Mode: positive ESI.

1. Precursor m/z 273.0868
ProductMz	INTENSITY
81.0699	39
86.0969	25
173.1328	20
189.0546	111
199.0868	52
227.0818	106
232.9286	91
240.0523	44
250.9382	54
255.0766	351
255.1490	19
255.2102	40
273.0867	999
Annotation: Ion C14H13N2O4+, likely [M+H]+ of C14H12N2O4; structure open. Confidence 0.82. tR 246 s.
Peaks:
m/z 81.0699 C6H9+ (loss of C8H4N2O4)
m/z 189.0546 C11H9O3+ (loss of C3H4N2O)
m/z 199.0868 C12H11N2O+ (loss of C2H2O3)
m/z 227.0818 C13H11N2O2+ (loss of CH2O2)
m/z 240.0523 C13H8N2O3+•
m/z 255.0766 C14H11N2O3+ (loss of H2O)
m/z 273.0867 precursor

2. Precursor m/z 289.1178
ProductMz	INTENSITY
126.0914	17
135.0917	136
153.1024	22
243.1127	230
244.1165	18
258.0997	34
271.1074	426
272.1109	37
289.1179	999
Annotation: Ion C15H17N2O4+, likely [M+H]+ of C15H16N2O4; structure open. Likely class: Organooxygen compounds. Confidence 0.99. tR 246 s.
Peaks:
m/z 126.0914 C7H12NO+ (loss of C8H5NO3)
m/z 135.0917 C8H11N2+ (loss of C7H6O4)
m/z 153.1024 C8H13N2O+ (loss of C7H4O3)
m/z 243.1127 C14H15N2O2+ (loss of CH2O2)
m/z 271.1074 C15H15N2O3+ (loss of H2O)
m/z 289.1179 precursor

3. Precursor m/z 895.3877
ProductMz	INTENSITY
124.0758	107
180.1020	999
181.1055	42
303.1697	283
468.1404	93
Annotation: Not annotated. tR 247 s.

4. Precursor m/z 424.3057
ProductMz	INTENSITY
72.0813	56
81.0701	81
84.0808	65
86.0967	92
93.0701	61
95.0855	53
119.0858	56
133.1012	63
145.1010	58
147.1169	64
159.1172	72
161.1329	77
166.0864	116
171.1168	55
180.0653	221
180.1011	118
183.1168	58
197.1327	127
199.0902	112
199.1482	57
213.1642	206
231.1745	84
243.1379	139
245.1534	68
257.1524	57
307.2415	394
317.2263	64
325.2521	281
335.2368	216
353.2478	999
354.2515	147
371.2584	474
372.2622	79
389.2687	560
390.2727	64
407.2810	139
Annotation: The ion is C24H42NO5+. Likely class: Steroids and steroid derivatives. Confidence 1.00. tR 247 s.
Peaks:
m/z 81.0701 C6H9+
m/z 93.0701 C7H9+
m/z 95.0855 C7H11+
m/z 119.0858 C9H11+
m/z 133.1012 C10H13+
m/z 145.1010 C11H13+
m/z 147.1169 C11H15+
m/z 159.1172 C12H15+
m/z 161.1329 C12H17+
m/z 166.0864 C9H12NO2+
m/z 171.1168 C13H15+
m/z 180.0653 C9H10NO3+
m/z 180.1011 C10H14NO2+
m/z 183.1168 C14H15+
m/z 197.1327 C15H17+
m/z 199.1482 C15H19+
m/z 213.1642 C16H21+
m/z 231.1745 C16H23O+ (loss of C8H19NO4)
m/z 307.2415 C23H31+ (loss of CH11NO5)
m/z 325.2521 C23H33O+ (loss of CH9NO4)
m/z 335.2368 C24H31O+ (loss of H11NO4)
m/z 353.2478 C24H33O2+ (loss of H9NO3)
m/z 371.2584 C24H35O3+ (loss of 2 H2O + NH3)
m/z 389.2687 C24H37O4+ (loss of H2O + NH3)
m/z 407.2810 C24H39O5+ (loss of NH3)

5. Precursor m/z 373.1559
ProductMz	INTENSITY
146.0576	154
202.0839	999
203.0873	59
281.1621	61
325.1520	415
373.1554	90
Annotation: Unknown. tR 248 s.

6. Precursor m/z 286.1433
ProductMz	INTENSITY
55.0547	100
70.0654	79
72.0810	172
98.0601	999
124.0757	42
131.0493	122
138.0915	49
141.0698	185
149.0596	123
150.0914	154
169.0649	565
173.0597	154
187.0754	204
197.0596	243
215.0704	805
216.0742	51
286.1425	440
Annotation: Ion C17H20NO3+, likely [M+H]+ of C17H19NO3; structure open. Confidence 0.98. tR 250 s.
Peaks:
m/z 55.0547 C4H7+
m/z 70.0654 C4H8N+
m/z 72.0810 C4H10N+
m/z 98.0601 C5H8NO+ (loss of C12H12O2)
m/z 124.0757 C7H10NO+ (loss of C10H10O2)
m/z 131.0493 C9H7O+ (loss of C8H13NO2)
m/z 138.0915 C8H12NO+ (loss of C9H8O2)
m/z 141.0698 C11H9+ (loss of C6H11NO3)
m/z 149.0596 C9H9O2+ (loss of C8H11NO)
m/z 150.0914 C9H12NO+ (loss of C8H8O2)
m/z 169.0649 C12H9O+ (loss of C5H11NO2)
m/z 173.0597 C11H9O2+ (loss of C6H11NO)
m/z 187.0754 C12H11O2+ (loss of C5H9NO)
m/z 197.0596 C13H9O2+ (loss of C4H11NO)
m/z 215.0704 C13H11O3+ (loss of C4H9N)
m/z 286.1425 precursor
Structure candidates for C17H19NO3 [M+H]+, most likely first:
O=C(C=CC=CC=Cc1ccc(O)c(O)c1)N1CCCC1 (in silico) (0.17)
not listed (0.83)

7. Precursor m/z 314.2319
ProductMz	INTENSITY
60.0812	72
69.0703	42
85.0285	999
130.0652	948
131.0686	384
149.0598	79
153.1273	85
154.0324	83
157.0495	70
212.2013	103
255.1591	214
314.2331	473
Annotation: Lipid: CAR 10:1 (C17H31NO4, [M+H]+). tR 254 s.
Peaks:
m/z 60.0812 C3H10N+
m/z 69.0703 C5H9+
m/z 85.0285 C4H5O2+
m/z 130.0652 C9H8N+ (loss of C8H24O4)
m/z 149.0598 C9H9O2+ (loss of C8H23NO2)
m/z 153.1273 C10H17O+ (loss of C7H15NO3)
m/z 157.0495 C7H9O4+ (loss of C10H23N)
m/z 212.2013 C13H26NO+ (loss of C4H6O3)
m/z 255.1591 C14H23O4+ (loss of C3H9N)
m/z 314.2331 precursor

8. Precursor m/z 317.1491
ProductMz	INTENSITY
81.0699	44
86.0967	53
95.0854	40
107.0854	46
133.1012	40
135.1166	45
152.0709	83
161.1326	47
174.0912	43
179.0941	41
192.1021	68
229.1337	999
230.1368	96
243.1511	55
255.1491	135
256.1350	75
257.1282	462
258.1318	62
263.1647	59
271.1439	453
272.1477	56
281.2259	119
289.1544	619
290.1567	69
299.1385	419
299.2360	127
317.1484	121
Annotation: Ion C17H21N2O4+, likely [M+H]+ of C17H20N2O4; structure open. Likely class: Tetrapyrroles and derivatives. Confidence 0.83. tR 254 s.
Peaks:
m/z 81.0699 C6H9+
m/z 86.0967 C5H12N+
m/z 95.0854 C7H11+
m/z 107.0854 C8H11+
m/z 133.1012 C10H13+ (loss of C7H8N2O4)
m/z 135.1166 C10H15+ (loss of C7H6N2O4)
m/z 152.0709 C8H10NO2+ (loss of C9H11NO2)
m/z 161.1326 C12H17+ (loss of C5H4N2O4)
m/z 174.0912 C11H12NO+ (loss of C6H9NO3)
m/z 192.1021 C11H14NO2+ (loss of C6H7NO2)
m/z 229.1337 C14H17N2O+ (loss of C3H4O3)
m/z 255.1491 C16H19N2O+ (loss of CH2O3)
m/z 257.1282 C15H17N2O2+ (loss of C2H4O2)
m/z 271.1439 C16H19N2O2+ (loss of CH2O2)
m/z 289.1544 C16H21N2O3+ (loss of CO)
m/z 299.1385 C17H19N2O3+ (loss of H2O)
m/z 317.1484 precursor
Structure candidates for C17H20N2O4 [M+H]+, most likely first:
CCC1=C(C)C(=O)NC1=Cc1[nH]c(C=O)c(CCC(=O)O)c1C (in silico) (0.11)
CCC1=C(C)C(=Cc2[nH]c(C=O)c(CCC(=O)O)c2C)NC1=O (in silico) (0.05)
not listed (0.84)

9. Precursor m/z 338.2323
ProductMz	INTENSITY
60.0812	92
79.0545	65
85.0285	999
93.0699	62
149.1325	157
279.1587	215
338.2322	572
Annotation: [M+H]+ of CAR 12:3, C19H31NO4 (rule-based lipid annotation). tR 255 s.
Peaks:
m/z 60.0812 C3H10N+
m/z 79.0545 C6H7+
m/z 85.0285 C4H5O2+
m/z 93.0699 C7H9+
m/z 149.1325 C11H17+ (loss of C8H15NO4)
m/z 279.1587 C16H23O4+ (loss of C3H9N)
m/z 338.2322 precursor

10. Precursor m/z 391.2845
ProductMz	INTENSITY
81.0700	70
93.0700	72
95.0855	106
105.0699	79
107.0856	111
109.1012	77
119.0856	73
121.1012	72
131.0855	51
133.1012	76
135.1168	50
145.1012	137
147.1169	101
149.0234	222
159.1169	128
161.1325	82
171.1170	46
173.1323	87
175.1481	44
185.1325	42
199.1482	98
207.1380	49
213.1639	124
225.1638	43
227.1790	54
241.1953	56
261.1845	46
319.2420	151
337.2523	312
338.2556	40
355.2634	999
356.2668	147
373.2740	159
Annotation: The ion is C24H39O4+. Likely class: Steroids and steroid derivatives. Confidence 1.00. tR 256 s.
Peaks:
m/z 81.0700 C6H9+
m/z 93.0700 C7H9+
m/z 95.0855 C7H11+
m/z 105.0699 C8H9+
m/z 107.0856 C8H11+
m/z 109.1012 C8H13+
m/z 119.0856 C9H11+
m/z 121.1012 C9H13+
m/z 131.0855 C10H11+
m/z 133.1012 C10H13+
m/z 135.1168 C10H15+
m/z 145.1012 C11H13+
m/z 147.1169 C11H15+
m/z 149.0234 C8H5O3+
m/z 159.1169 C12H15+
m/z 161.1325 C12H17+
m/z 171.1170 C13H15+
m/z 173.1323 C13H17+
m/z 175.1481 C13H19+
m/z 185.1325 C14H17+
m/z 199.1482 C15H19+ (loss of C9H20O4)
m/z 207.1380 C13H19O2+ (loss of C11H20O2)
m/z 213.1639 C16H21+ (loss of C8H18O4)
m/z 227.1790 C17H23+ (loss of C7H16O4)
m/z 241.1953 C18H25+ (loss of C6H14O4)
m/z 261.1845 C17H25O2+ (loss of C7H14O2)
m/z 319.2420 C24H31+ (loss of H8O4)
m/z 337.2523 C24H33O+ (loss of 3 H2O)
m/z 355.2634 C24H35O2+ (loss of 2 H2O)
m/z 373.2740 C24H37O3+ (loss of H2O)

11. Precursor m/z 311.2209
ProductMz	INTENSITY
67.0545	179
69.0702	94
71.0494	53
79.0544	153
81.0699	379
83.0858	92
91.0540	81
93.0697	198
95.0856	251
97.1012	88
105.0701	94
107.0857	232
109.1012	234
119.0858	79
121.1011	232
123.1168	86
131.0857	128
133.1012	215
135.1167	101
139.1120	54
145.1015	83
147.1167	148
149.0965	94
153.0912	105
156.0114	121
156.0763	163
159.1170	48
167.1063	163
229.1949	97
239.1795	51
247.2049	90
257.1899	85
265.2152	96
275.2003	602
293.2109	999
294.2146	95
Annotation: The ion is C18H31O4+. Confidence 1.00. tR 257 s.
Peaks:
m/z 67.0545 C5H7+
m/z 69.0702 C5H9+
m/z 71.0494 C4H7O+
m/z 79.0544 C6H7+
m/z 81.0699 C6H9+
m/z 83.0858 C6H11+
m/z 91.0540 C7H7+
m/z 93.0697 C7H9+
m/z 95.0856 C7H11+
m/z 97.1012 C7H13+
m/z 105.0701 C8H9+
m/z 107.0857 C8H11+
m/z 109.1012 C8H13+
m/z 119.0858 C9H11+ (loss of C9H20O4)
m/z 121.1011 C9H13+ (loss of C9H18O4)
m/z 123.1168 C9H15+ (loss of C9H16O4)
m/z 131.0857 C10H11+ (loss of C8H20O4)
m/z 133.1012 C10H13+ (loss of C8H18O4)
m/z 135.1167 C10H15+ (loss of C8H16O4)
m/z 139.1120 C9H15O+ (loss of C9H16O3)
m/z 145.1015 C11H13+ (loss of C7H18O4)
m/z 147.1167 C11H15+ (loss of C7H16O4)
m/z 149.0965 C10H13O+ (loss of C8H18O3)
m/z 153.0912 C9H13O2+ (loss of C9H18O2)
m/z 159.1170 C12H15+ (loss of C6H16O4)
m/z 167.1063 C10H15O2+ (loss of C8H16O2)
m/z 229.1949 C17H25+ (loss of CH6O4)
m/z 239.1795 C18H23+ (loss of H8O4)
m/z 247.2049 C17H27O+ (loss of CH2O2 + H2O)
m/z 257.1899 C18H25O+ (loss of 3 H2O)
m/z 265.2152 C17H29O2+ (loss of CH2O2)
m/z 275.2003 C18H27O2+ (loss of 2 H2O)
m/z 293.2109 C18H29O3+ (loss of H2O)

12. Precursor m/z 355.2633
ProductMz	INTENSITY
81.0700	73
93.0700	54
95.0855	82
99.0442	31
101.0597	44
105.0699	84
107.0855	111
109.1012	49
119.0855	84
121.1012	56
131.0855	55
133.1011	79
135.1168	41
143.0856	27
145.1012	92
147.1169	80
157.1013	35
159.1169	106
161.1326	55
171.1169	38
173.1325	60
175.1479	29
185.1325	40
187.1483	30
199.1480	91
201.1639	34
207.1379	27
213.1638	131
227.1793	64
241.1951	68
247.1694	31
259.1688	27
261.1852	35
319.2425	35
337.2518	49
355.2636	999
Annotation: The ion is C24H35O2+. Likely class: Steroids and steroid derivatives. Confidence 1.00. tR 258 s.
Peaks:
m/z 81.0700 C6H9+
m/z 93.0700 C7H9+
m/z 95.0855 C7H11+
m/z 99.0442 C5H7O2+
m/z 101.0597 C5H9O2+
m/z 105.0699 C8H9+
m/z 107.0855 C8H11+
m/z 109.1012 C8H13+
m/z 119.0855 C9H11+
m/z 121.1012 C9H13+
m/z 131.0855 C10H11+
m/z 133.1011 C10H13+
m/z 135.1168 C10H15+
m/z 143.0856 C11H11+
m/z 145.1012 C11H13+
m/z 147.1169 C11H15+
m/z 157.1013 C12H13+ (loss of C12H22O2)
m/z 159.1169 C12H15+ (loss of C12H20O2)
m/z 161.1326 C12H17+ (loss of C12H18O2)
m/z 171.1169 C13H15+ (loss of C11H20O2)
m/z 173.1325 C13H17+ (loss of C11H18O2)
m/z 175.1479 C13H19+ (loss of C11H16O2)
m/z 185.1325 C14H17+ (loss of C10H18O2)
m/z 187.1483 C14H19+ (loss of C10H16O2)
m/z 199.1480 C15H19+ (loss of C9H16O2)
m/z 201.1639 C15H21+ (loss of C9H14O2)
m/z 207.1379 C13H19O2+ (loss of C11H16)
m/z 213.1638 C16H21+ (loss of C8H14O2)
m/z 227.1793 C17H23+ (loss of C7H12O2)
m/z 241.1951 C18H25+ (loss of C6H10O2)
m/z 247.1694 C16H23O2+ (loss of C8H12)
m/z 259.1688 C17H23O2+ (loss of C7H12)
m/z 261.1852 C17H25O2+ (loss of C7H10)
m/z 319.2425 C24H31+ (loss of 2 H2O)
m/z 337.2518 C24H33O+ (loss of H2O)
m/z 355.2636 precursor

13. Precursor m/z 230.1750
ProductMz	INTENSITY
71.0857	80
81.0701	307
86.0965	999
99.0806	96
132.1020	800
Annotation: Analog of Leu-C7:0 (CCCCCCC(=O)NC(CC(C)C)C(=O)O); mass difference -14.0157, -CH2. (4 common, 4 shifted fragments) Likely C12H23NO3, observed as [M+H]+. Suggests one CH2 fewer (demethylated form or lower homolog). tR 258 s.
Peaks:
m/z 71.0857 C5H11+ (loss of C7H13NO3)
m/z 81.0701 C6H9+ (loss of C6H15NO3)
m/z 86.0965 C5H12N+ (loss of C7H12O3)
m/z 99.0806 C6H11O+ (loss of C6H13NO2)
m/z 132.1020 C6H14NO2+ (loss of C6H10O)

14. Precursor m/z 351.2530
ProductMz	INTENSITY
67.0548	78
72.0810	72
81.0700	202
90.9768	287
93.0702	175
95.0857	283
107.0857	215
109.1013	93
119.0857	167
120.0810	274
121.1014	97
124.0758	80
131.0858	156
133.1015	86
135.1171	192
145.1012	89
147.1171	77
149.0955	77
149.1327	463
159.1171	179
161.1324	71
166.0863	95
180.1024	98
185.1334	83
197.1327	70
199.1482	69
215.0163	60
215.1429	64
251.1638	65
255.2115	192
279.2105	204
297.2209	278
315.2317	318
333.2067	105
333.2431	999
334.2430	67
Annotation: The ion is best explained as C21H35O4+. tR 260 s.
Peaks:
m/z 67.0548 C5H7+
m/z 81.0700 C6H9+
m/z 93.0702 C7H9+
m/z 95.0857 C7H11+
m/z 107.0857 C8H11+
m/z 109.1013 C8H13+
m/z 119.0857 C9H11+
m/z 121.1014 C9H13+
m/z 131.0858 C10H11+
m/z 133.1015 C10H13+
m/z 135.1171 C10H15+
m/z 145.1012 C11H13+
m/z 147.1171 C11H15+
m/z 149.0955 C10H13O+
m/z 149.1327 C11H17+
m/z 159.1171 C12H15+ (loss of C9H20O4)
m/z 161.1324 C12H17+ (loss of C9H18O4)
m/z 185.1334 C14H17+ (loss of C7H18O4)
m/z 251.1638 C15H23O3+ (loss of C6H12O)
m/z 255.2115 C19H27+ (loss of C2H8O4)
m/z 279.2105 C21H27+ (loss of H8O4)
m/z 297.2209 C21H29O+ (loss of 3 H2O)
m/z 315.2317 C21H31O2+ (loss of 2 H2O)
m/z 333.2431 C21H33O3+ (loss of H2O)

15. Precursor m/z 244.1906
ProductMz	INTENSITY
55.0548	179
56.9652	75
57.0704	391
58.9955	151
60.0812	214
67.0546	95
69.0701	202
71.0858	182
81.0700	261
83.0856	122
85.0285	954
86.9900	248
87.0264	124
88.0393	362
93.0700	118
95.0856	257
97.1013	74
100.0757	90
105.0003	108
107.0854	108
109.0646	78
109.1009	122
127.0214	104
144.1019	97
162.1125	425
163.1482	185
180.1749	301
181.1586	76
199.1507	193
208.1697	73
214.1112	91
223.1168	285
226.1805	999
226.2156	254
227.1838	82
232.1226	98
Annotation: Ion formula probably C13H26NO3+. Confidence 0.70. tR 261 s.
Peaks:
m/z 55.0548 C4H7+ (loss of C9H19NO3)
m/z 57.0704 C4H9+ (loss of C9H17NO3)
m/z 60.0812 C3H10N+ (loss of C10H16O3)
m/z 67.0546 C5H7+ (loss of C8H19NO3)
m/z 69.0701 C5H9+ (loss of C8H17NO3)
m/z 71.0858 C5H11+ (loss of C8H15NO3)
m/z 81.0700 C6H9+ (loss of C7H17NO3)
m/z 83.0856 C6H11+ (loss of C7H15NO3)
m/z 85.0285 C4H5O2+ (loss of C9H21NO)
m/z 88.0393 C3H6NO2+ (loss of C10H20O)
m/z 93.0700 C7H9+ (loss of C6H17NO3)
m/z 95.0856 C7H11+ (loss of C6H15NO3)
m/z 97.1013 C7H13+ (loss of C6H13NO3)
m/z 100.0757 C5H10NO+ (loss of C8H16O2)
m/z 107.0854 C8H11+ (loss of C5H15NO3)
m/z 109.0646 C7H9O+ (loss of C6H17NO2)
m/z 109.1009 C8H13+ (loss of C5H13NO3)
m/z 144.1019 C7H14NO2+ (loss of C6H12O)
m/z 162.1125 C7H16NO3+ (loss of C6H10)
m/z 163.1482 C12H19+ (loss of CH7NO3)
m/z 180.1749 C12H22N+ (loss of CH2O2 + H2O)
m/z 181.1586 C12H21O+ (loss of CH5NO2)
m/z 208.1697 C13H22NO+ (loss of 2 H2O)
m/z 226.1805 C13H24NO2+ (loss of H2O)

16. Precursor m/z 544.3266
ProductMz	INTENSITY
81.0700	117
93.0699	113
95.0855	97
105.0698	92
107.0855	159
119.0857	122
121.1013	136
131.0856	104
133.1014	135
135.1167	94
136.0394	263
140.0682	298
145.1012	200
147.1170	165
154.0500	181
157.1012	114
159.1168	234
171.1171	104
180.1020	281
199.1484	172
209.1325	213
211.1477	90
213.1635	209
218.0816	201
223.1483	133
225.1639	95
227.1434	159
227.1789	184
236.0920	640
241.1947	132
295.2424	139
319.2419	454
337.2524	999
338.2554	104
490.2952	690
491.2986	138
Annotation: Ion C31H46NO7+, likely [M+H]+ of C31H45NO7; structure open. Likely class: Steroids and steroid derivatives. Confidence 0.92. tR 261 s.
Peaks:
m/z 81.0700 C6H9+
m/z 93.0699 C7H9+
m/z 95.0855 C7H11+
m/z 105.0698 C8H9+
m/z 107.0855 C8H11+
m/z 119.0857 C9H11+
m/z 121.1013 C9H13+
m/z 131.0856 C10H11+
m/z 133.1014 C10H13+
m/z 135.1167 C10H15+
m/z 136.0394 C7H6NO2+
m/z 145.1012 C11H13+
m/z 147.1170 C11H15+
m/z 154.0500 C7H8NO3+
m/z 157.1012 C12H13+
m/z 159.1168 C12H15+
m/z 171.1171 C13H15+
m/z 180.1020 C10H14NO2+
m/z 199.1484 C15H19+
m/z 209.1325 C16H17+
m/z 211.1477 C16H19+
m/z 213.1635 C16H21+
m/z 218.0816 C12H12NO3+
m/z 223.1483 C17H19+
m/z 225.1639 C17H21+
m/z 227.1434 C16H19O+
m/z 227.1789 C17H23+
m/z 236.0920 C12H14NO4+
m/z 241.1947 C18H25+
m/z 295.2424 C22H31+
m/z 319.2419 C24H31+
m/z 337.2524 C24H33O+
m/z 490.2952 C31H40NO4+ (loss of 3 H2O)
Structure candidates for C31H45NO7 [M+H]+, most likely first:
CC(CCC(=O)Nc1ccc(O)c(C(=O)O)c1)C1CCC2C3C(O)CC4CC(O)CCC4(C)C3CC(O)C12C (in silico) (0.17)
not listed (0.83)

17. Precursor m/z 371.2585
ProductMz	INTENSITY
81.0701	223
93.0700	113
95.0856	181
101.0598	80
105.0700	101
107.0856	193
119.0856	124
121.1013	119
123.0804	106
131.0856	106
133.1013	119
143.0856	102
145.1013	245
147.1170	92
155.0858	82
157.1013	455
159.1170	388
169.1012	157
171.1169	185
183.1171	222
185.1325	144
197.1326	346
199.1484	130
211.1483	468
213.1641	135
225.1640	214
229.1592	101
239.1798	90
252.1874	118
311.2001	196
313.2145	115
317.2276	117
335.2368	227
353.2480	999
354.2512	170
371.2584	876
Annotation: The ion is C24H35O3+. Likely class: Steroids and steroid derivatives. May be an in-source fragment. Confidence 1.00. tR 262 s.
Peaks:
m/z 81.0701 C6H9+
m/z 93.0700 C7H9+
m/z 95.0856 C7H11+
m/z 101.0598 C5H9O2+
m/z 105.0700 C8H9+
m/z 107.0856 C8H11+
m/z 119.0856 C9H11+
m/z 121.1013 C9H13+
m/z 123.0804 C8H11O+
m/z 131.0856 C10H11+
m/z 133.1013 C10H13+
m/z 143.0856 C11H11+
m/z 145.1013 C11H13+
m/z 147.1170 C11H15+
m/z 155.0858 C12H11+
m/z 157.1013 C12H13+
m/z 159.1170 C12H15+
m/z 169.1012 C13H13+
m/z 171.1169 C13H15+
m/z 183.1171 C14H15+ (loss of C10H20O3)
m/z 185.1325 C14H17+ (loss of C10H18O3)
m/z 197.1326 C15H17+ (loss of C9H18O3)
m/z 199.1484 C15H19+ (loss of C9H16O3)
m/z 211.1483 C16H19+ (loss of C8H16O3)
m/z 213.1641 C16H21+ (loss of C8H14O3)
m/z 225.1640 C17H21+ (loss of C7H14O3)
m/z 229.1592 C16H21O+ (loss of C8H14O2)
m/z 239.1798 C18H23+ (loss of C6H12O3)
m/z 252.1874 C19H24+•
m/z 311.2001 C21H27O2+ (loss of C3H8O)
m/z 317.2276 C24H29+ (loss of 3 H2O)
m/z 335.2368 C24H31O+ (loss of 2 H2O)
m/z 353.2480 C24H33O2+ (loss of H2O)
m/z 371.2584 precursor

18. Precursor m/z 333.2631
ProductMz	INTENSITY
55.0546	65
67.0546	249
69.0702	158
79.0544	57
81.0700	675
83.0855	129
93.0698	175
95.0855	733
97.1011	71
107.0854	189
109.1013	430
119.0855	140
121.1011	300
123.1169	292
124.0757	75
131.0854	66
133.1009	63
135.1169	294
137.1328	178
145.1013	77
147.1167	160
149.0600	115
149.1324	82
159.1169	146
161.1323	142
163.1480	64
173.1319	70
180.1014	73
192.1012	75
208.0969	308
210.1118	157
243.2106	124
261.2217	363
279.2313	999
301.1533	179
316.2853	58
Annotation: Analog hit: 13,14-dihydro Prostaglandin F1-alpha | CCCCCC(O)CCC1C(O)CC(O)C1CCCCCCC(=O)O | [M+H]+ | delta -26.0157 | -C2H2. 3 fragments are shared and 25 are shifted. That gives C18H36O5 ([M+H]+). The formula is firmer than the structure. tR 263 s.
Peaks:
m/z 55.0546 C4H7+
m/z 67.0546 C5H7+
m/z 69.0702 C5H9+
m/z 79.0544 C6H7+
m/z 81.0700 C6H9+
m/z 83.0855 C6H11+
m/z 93.0698 C7H9+
m/z 95.0855 C7H11+
m/z 97.1011 C7H13+
m/z 107.0854 C8H11+
m/z 109.1013 C8H13+
m/z 119.0855 C9H11+
m/z 121.1011 C9H13+
m/z 123.1169 C9H15+
m/z 131.0854 C10H11+
m/z 133.1009 C10H13+
m/z 135.1169 C10H15+ (loss of C8H22O5)
m/z 137.1328 C10H17+ (loss of C8H20O5)
m/z 145.1013 C11H13+ (loss of C7H24O5)
m/z 147.1167 C11H15+ (loss of C7H22O5)
m/z 149.1324 C11H17+ (loss of C7H20O5)
m/z 159.1169 C12H15+ (loss of C6H22O5)
m/z 161.1323 C12H17+ (loss of C6H20O5)
m/z 163.1480 C12H19+ (loss of C6H18O5)
m/z 173.1319 C13H17+ (loss of C5H20O5)
m/z 243.2106 C18H27+ (loss of H10O5)
m/z 261.2217 C18H29O+ (loss of H8O4)
m/z 279.2313 C18H31O2+ (loss of 3 H2O)

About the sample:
Species: Homo sapiens
Acquired on: Q Exactive
Preparation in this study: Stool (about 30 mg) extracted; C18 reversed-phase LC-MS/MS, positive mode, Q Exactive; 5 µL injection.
Study design: Human stool samples from people with inflammatory bowel disease were analysed by untargeted LC-MS/MS in positive mode. The set includes solvent blanks, washes, standard mixes and a QC.
Material: feces
Method: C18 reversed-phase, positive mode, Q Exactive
Clinical group: inflammatory bowel disease
Dataset: SEED - Hyperbaric
Keywords: stool
Repository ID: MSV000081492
